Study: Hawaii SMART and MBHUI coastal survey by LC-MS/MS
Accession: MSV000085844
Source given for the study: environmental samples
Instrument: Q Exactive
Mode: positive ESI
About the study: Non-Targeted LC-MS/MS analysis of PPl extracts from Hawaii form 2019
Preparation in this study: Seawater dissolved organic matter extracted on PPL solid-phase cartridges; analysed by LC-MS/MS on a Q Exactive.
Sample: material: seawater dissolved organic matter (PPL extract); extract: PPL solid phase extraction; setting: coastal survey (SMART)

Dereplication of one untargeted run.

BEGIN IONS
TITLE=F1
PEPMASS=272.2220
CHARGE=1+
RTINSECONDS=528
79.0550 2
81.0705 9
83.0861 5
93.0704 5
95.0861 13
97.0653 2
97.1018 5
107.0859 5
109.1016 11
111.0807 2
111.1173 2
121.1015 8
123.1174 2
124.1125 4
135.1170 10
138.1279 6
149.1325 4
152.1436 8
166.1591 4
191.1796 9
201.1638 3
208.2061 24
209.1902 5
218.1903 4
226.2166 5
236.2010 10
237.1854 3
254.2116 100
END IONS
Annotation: Ion C15H30NO3+, likely [M+H]+ of C15H29NO3; structure open. (p = 0.98).
Possible structures for C15H29NO3 [M+H]+ (probability): 15-amino-15-oxopentadecanoic acid, NC(=O)CCCCCCCCCCCCCC(=O)O (in silico), p=0.16; something else, p=0.84

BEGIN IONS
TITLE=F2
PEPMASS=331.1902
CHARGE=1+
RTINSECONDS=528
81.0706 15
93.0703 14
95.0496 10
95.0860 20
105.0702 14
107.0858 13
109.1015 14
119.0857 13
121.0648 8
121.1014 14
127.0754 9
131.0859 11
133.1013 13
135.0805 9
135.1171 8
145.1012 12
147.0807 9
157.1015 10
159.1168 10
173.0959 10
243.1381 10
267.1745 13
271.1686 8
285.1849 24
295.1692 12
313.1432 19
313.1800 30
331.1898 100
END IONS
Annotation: The ion is C20H27O4+. (p = 1.00)

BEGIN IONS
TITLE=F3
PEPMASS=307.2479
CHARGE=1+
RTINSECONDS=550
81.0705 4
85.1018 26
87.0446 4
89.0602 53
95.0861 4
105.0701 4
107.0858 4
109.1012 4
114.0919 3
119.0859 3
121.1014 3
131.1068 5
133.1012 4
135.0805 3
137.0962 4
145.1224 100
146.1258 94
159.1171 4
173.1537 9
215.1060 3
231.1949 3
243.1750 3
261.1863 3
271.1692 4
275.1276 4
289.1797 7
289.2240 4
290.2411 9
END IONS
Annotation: Ion C16H35O5+, likely [M+H]+ of C16H34O5; structure open. Likely class: Organooxygen compounds. (p = 0.92).
Possible structures for C16H34O5 [M+H]+ (probability): CCCCCCCCOCCOCCOCCOCCO, p=0.23; 1-[2-[2-[2-(2-butoxyethoxy)ethoxy]ethoxy]ethoxy]butane, CCCCOCCOCCOCCOCCOCCCC, p=0.05; something else, p=0.72

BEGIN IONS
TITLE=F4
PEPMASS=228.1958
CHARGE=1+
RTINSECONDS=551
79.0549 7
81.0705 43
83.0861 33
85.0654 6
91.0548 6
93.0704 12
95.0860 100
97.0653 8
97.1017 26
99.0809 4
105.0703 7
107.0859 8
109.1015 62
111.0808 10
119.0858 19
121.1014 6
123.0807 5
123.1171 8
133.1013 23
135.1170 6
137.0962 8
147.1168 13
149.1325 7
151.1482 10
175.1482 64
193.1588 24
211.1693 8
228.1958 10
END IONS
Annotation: The ion is C13H26NO2+. Likely class: Fatty Acyls. (p = 1.00)

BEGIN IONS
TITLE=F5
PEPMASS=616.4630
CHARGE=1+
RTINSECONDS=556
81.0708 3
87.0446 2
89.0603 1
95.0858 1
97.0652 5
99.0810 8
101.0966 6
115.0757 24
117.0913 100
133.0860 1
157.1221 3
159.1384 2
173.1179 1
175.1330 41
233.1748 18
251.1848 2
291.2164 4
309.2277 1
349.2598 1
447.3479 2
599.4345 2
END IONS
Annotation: [M+NH4]+ of C30H62O11: PPG (10), CC(O)COC(C)COC(C)COC(C)COC(C)COC(C)COC(C)COC(C)COC(C)COC(C)CO, or an isomer much like it. (p = 0.95).
Possible structures for C30H62O11 [M+NH4]+ (probability): PPG (10), CC(O)COC(C)COC(C)COC(C)COC(C)COC(C)COC(C)COC(C)COC(C)COC(C)CO, p=0.48; CC(O)COC(C)COC(C)COC(C)COC(C)COCC(C)OCC(C)OCC(C)OCC(C)OCC(C)O, p=0.10; something else, p=0.42
